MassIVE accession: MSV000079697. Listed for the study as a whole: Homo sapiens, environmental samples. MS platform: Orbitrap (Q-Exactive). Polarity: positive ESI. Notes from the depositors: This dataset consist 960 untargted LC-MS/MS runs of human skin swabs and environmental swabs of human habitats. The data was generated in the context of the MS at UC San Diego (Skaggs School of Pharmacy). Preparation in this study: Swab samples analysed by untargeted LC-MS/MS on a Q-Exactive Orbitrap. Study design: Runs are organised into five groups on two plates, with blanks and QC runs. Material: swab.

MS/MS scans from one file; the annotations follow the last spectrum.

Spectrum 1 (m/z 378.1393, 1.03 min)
strong (>30%): 199.060 [C9H11O5+ loss of C6H13NO5] 155.070 [C8H11O3+] 140.047 [C7H8O3+•]
medium (5-30%): 216.993 200.066 199.099 181.086 [C10H13O3+ loss of C5H11NO7] 181.049 [C9H9O4+ loss of C6H15NO6] 180.089 145.051 125.098 123.044 [C7H7O2+] 95.050 85.030
weak (<5%): 265.009 173.083 156.075 141.052 127.040 107.087 97.030
Spectrum 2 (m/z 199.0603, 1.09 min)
strong (>30%): 140.047 [C7H8O3+•] 95.050 [C6H7O+ loss of C3H4O4]
medium (5-30%): 181.088 181.050 [C9H9O4+ loss of H2O] 155.070 [C8H11O3+ loss of CO2] 153.091 141.053 139.075 135.080 128.951 123.081 123.044 [C7H7O2+ loss of C2H4O3] 111.081 99.044 93.070
weak (<5%): 163.077 121.065 [C8H9O+ loss of CH2O4] 109.065 107.086 100.076 97.065 [C6H9O+ loss of C3H2O4] 84.961
Spectrum 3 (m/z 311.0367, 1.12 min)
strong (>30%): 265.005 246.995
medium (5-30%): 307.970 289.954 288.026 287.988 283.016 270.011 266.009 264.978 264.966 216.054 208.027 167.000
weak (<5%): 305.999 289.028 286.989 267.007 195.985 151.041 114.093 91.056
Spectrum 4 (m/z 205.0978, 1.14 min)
strong (>30%): 188.071 [C11H10NO2+ loss of NH3] 146.060 [C9H8NO+ loss of C2H5NO]
medium (5-30%): 189.074 159.092 [C10H11N2+ loss of CH2O2] 147.064 144.081 [C10H10N+ loss of CH3NO2] 118.065 [C8H8N+ loss of C3H5NO2]
weak (<5%): 170.060 [C11H8NO+ loss of H2O + NH3] 132.081 [C9H10N+ loss of C2H3NO2]
Spectrum 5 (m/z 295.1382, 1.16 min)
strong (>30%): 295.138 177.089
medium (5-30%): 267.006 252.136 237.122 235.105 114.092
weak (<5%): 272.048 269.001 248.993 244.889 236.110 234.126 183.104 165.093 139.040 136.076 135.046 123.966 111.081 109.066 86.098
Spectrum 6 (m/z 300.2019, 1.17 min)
strong (>30%): 283.175 [C12H27O7+ loss of NH3] 133.086 [C6H13O3+ (*CCOCCOCCO)] 89.060 [C4H9O2+ (*CCOCCO)]
medium (5-30%): 284.184 177.115 90.064 87.045
weak (<5%): 283.146 279.016 268.073 241.108 195.125 185.083 181.052 139.040 134.091 116.071 114.093 109.066 102.093 95.050 81.071
Spectrum 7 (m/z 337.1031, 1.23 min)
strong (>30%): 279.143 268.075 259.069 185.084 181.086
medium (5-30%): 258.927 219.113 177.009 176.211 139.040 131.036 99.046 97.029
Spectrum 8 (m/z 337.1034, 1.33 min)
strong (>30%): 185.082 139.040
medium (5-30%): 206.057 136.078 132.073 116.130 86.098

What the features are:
1 (378.1393): Glucosyringic acid, COc1cc(C(=O)O)cc(OC)c1OC1OC(CO)C(O)C(O)C1O or a close isomer (C15H20O10, [M+NH4]+). Class: Tannins.
Ranked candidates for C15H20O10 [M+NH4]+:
Glucosyringic acid, COc1cc(C(=O)O)cc(OC)c1OC1OC(CO)C(O)C(O)C1O, p=40%
Benzoic acid + 1O, 2MeO, O-Hex, COc1cc(C(=O)OC2OC(CO)C(O)C(O)C2O)cc(OC)c1O, p=12%
not listed, p=48%
2 (199.0603): C9H10O5, [M+H]+: Syringic acid or an isomer (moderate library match). c1(O)c(OC)cc(C(=O)O)cc1OC. (Benzenoids > Benzene and substituted derivatives) Possibly an in-source product of 1.
3 (311.0367): No confident match or formula.
4 (205.0978): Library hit: Tryptophan; C11H12N2O2; [M+H]+; NC(Cc1c[nH]c2ccccc12)C(=O)O. Ambiguous: O=C(O)CNCc1c[nH]c2ccccc12 fits too. Class: Organoheterocyclic compounds > Indoles and derivatives.
5 (295.1382): Not annotated.
6 (300.2019): Best structure, with high confidence: Hexaethylene glycol, OCCOCCOCCOCCOCCOCCO (C12H26O7, [M+NH4]+). Class: Organooxygen compounds.
Ranked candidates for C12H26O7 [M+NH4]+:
Hexaethylene glycol, OCCOCCOCCOCCOCCOCCO, p=92%
not listed, p=8%
7 (337.1031): No annotation.
8 (337.1034): No annotation.
